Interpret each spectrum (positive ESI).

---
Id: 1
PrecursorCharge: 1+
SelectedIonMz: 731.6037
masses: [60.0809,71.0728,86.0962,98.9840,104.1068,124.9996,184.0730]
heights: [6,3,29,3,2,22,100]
ion: ["C3H10N+",null,"C5H12N+",null,null,"C2H6O4P+","C5H15NO4P+"]
Assignment: Fragments are those of a sphingomyelin. Mass fits SM 36:1;O2, C41H83N2O6P, as [M+H]+. RT 4.9 min.

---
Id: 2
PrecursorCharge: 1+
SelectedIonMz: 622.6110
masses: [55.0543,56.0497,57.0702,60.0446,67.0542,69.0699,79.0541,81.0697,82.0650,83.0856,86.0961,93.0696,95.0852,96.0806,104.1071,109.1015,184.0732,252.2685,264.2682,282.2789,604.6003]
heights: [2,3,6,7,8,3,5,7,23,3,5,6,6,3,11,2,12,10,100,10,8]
ion: [null,null,"C4H9+","C2H6NO+","C5H7+",null,"C6H7+","C6H9+","C5H8N+",null,null,"C7H9+","C7H11+",null,null,null,null,"C17H34N+","C18H34N+","C18H36NO+","C40H78NO2+"]
Assignment: Lipid: Cer 18:1;O2/22:0 (C40H79NO3, [M+H]+). Double-bond positions are not determined. RT 4.9 min.

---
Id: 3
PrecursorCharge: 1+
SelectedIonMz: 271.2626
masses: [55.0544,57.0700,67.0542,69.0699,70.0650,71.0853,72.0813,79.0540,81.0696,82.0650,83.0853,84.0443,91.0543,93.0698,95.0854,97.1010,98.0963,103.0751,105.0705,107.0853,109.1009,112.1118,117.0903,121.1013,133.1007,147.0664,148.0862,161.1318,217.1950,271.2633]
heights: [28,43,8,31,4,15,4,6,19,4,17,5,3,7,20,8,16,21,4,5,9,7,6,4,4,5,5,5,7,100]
ion: ["C4H7+","C4H9+","C5H7+","C5H9+",null,"C5H11+",null,"C6H7+","C6H9+",null,"C6H11+",null,null,"C7H9+","C7H11+","C7H13+",null,"C5H11O2+",null,"C8H11+","C8H13+",null,"C6H13O2+","C9H13+",null,null,null,null,null,"C17H35O2+ (precursor)"]
Assignment: Ion C17H35O2+, likely [M+H]+ of C17H34O2; structure open. Estimated probability 0.98. RT 4.9 min.

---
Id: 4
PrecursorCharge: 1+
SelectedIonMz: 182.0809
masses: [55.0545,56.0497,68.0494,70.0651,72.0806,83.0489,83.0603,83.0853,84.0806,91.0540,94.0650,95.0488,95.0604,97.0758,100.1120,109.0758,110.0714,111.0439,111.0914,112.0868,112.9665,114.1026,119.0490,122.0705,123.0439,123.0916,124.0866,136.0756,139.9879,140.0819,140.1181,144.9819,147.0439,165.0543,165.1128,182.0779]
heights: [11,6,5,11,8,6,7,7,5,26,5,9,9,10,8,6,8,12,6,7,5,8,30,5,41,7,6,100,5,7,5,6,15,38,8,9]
ion: [null,null,null,null,null,null,null,null,null,"C7H7+",null,"C6H7O+",null,null,null,null,null,null,null,null,null,null,"C8H7O+",null,"C7H7O2+",null,null,"C8H10NO+",null,null,null,null,"C9H7O2+","C9H9O3+",null,null]
Assignment: Tentative: Tyrosine (C9H11NO3, [M+H]+), NC(Cc1ccc(O)cc1)C(=O)O, or a close isomer. (Organic acids and derivatives > Carboxylic acids and derivatives). RT 5.0 min.

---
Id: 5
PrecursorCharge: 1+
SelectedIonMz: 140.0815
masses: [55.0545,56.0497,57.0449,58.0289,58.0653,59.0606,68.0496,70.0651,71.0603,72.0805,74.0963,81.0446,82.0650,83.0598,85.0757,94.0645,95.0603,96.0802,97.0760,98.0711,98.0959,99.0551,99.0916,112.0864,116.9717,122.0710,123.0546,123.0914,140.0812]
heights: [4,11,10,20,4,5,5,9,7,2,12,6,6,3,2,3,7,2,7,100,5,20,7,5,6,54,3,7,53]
ion: [null,"C3H6N+","C2H5N2+","C2H4NO+","C3H8N+","C2H7N2+","C4H6N+","C4H8N+","C3H7N2+",null,null,"C4H5N2+","C5H8N+",null,null,null,"C5H7N2+",null,"C5H9N2+","C4H8N3+",null,"C4H7N2O+",null,"C5H10N3+",null,"C6H8N3+",null,null,"C6H10N3O+ (precursor)"]
Assignment: Ion formula C6H10N3O+; adduct and structure open. Estimated probability 0.99. RT 5.0 min.

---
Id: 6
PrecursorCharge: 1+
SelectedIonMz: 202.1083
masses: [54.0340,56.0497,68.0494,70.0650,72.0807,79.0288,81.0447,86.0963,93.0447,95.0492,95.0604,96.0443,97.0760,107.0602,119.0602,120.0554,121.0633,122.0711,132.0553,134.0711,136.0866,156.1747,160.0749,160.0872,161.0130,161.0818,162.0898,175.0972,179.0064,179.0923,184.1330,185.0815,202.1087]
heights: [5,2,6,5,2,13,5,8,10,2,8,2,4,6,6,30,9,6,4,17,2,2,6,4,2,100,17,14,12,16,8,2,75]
ion: ["C3H4N+",null,"C4H6N+","C4H8N+",null,"C4H3N2+","C4H5N2+",null,"C5H5N2+",null,"C5H7N2+",null,"C5H9N2+","C6H7N2+","C7H7N2+","C6H6N3+",null,"C6H8N3+","C7H6N3+","C7H8N3+",null,null,null,"C9H10N3+",null,"C8H9N4+","C8H10N4+•","C9H11N4+",null,null,null,null,"C10H12N5+ (precursor)"]
Assignment: Ion formula C10H12N5+; adduct and structure open. Estimated probability 0.99. RT 5.0 min.

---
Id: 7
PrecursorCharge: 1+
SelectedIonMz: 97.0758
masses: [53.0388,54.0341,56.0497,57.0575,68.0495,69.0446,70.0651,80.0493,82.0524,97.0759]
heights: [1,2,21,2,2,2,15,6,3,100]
ion: [null,"C3H4N+","C3H6N+",null,"C4H6N+","C3H5N2+","C4H8N+","C5H6N+",null,"C5H9N2+ (precursor)"]
Assignment: Ion formula C5H9N2+; adduct and structure open. Estimated probability 1.00. RT 5.0 min.

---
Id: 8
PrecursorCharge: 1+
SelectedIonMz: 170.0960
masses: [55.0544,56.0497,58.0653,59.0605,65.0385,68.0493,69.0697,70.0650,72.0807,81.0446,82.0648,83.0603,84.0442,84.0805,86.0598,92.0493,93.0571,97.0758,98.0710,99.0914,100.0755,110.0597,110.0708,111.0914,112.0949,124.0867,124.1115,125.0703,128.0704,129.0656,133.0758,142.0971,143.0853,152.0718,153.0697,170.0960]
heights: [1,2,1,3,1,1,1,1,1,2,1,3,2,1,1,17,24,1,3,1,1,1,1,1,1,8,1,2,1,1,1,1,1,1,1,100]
ion: [null,"C3H6N+",null,null,"C5H5+",null,null,"C4H8N+",null,null,null,null,null,null,null,"C6H6N+","C6H7N+•",null,null,null,null,null,null,null,null,null,null,null,null,null,null,null,null,null,"C12H9+","C12H12N+ (precursor)"]
Assignment: Ion formula C12H12N+; adduct and structure open. Likely class: Benzene and substituted derivatives. Estimated probability 1.00. RT 5.0 min.

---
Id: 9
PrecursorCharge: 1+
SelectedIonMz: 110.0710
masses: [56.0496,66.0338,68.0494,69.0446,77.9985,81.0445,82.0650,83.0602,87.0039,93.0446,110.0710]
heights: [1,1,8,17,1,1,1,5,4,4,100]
ion: ["C3H6N+",null,"C4H6N+","C3H5N2+",null,null,null,"C4H7N2+",null,"C5H5N2+","C5H8N3+ (precursor)"]
Assignment: Ion formula C5H8N3+; adduct and structure open. Estimated probability 1.00. RT 5.0 min.

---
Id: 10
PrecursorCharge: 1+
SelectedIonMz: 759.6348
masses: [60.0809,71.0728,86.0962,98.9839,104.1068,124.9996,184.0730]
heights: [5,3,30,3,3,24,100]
ion: ["C3H10N+",null,"C5H12N+",null,null,"C2H6O4P+","C5H15NO4P+"]
Assignment: [M+H]+ of SM 38:1;O2, C43H87N2O6P (rule-based lipid annotation). Only the total of carbons and double bonds is known. RT 5.0 min.

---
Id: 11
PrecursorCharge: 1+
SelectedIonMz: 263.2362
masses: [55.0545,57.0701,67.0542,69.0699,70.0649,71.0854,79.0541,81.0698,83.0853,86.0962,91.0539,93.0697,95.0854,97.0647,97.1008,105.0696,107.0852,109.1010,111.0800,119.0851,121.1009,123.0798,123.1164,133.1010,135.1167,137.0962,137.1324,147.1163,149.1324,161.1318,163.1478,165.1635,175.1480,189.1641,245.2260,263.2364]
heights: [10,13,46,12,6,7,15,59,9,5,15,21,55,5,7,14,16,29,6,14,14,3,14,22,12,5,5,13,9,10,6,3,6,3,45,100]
ion: ["C4H7+","C4H9+","C5H7+","C5H9+",null,"C5H11+","C6H7+","C6H9+","C6H11+",null,"C7H7+","C7H9+","C7H11+","C6H9O+","C7H13+","C8H9+","C8H11+","C8H13+","C7H11O+","C9H11+","C9H13+","C8H11O+","C9H15+","C10H13+","C10H15+","C9H13O+","C10H17+","C11H15+","C11H17+","C12H17+","C12H19+","C12H21+","C13H19+","C14H21+","C18H29+","C18H31O+ (precursor)"]
Assignment: Precursor ion composition C18H31O+; no structure assigned. RT 5.0 min.

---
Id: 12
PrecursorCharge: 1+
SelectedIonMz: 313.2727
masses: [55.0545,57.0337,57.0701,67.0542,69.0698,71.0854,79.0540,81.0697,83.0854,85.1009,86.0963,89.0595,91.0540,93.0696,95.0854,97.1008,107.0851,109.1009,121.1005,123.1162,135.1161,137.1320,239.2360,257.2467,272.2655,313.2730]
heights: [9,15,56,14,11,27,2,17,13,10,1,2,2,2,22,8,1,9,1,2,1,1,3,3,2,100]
ion: ["C4H7+","C3H5O+","C4H9+","C5H7+","C5H9+","C5H11+",null,"C6H9+","C6H11+","C6H13+",null,null,null,null,"C7H11+","C7H13+",null,"C8H13+",null,null,null,null,"C16H31O+","C16H33O2+",null,"C19H37O3+ (precursor)"]
Assignment: Ion formula C19H37O3+; adduct and structure open. Likely class: Glycerolipids. Estimated probability 1.00. RT 5.0 min.

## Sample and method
Organism or sample type: Mus musculus
MS platform: Q Exactive
Method: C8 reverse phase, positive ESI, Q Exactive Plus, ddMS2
Stomach position: left
Time: 89 days
Material: stomach tissue
Health: uninfected
Data set: Mice GIMap Stomach Positive
Repository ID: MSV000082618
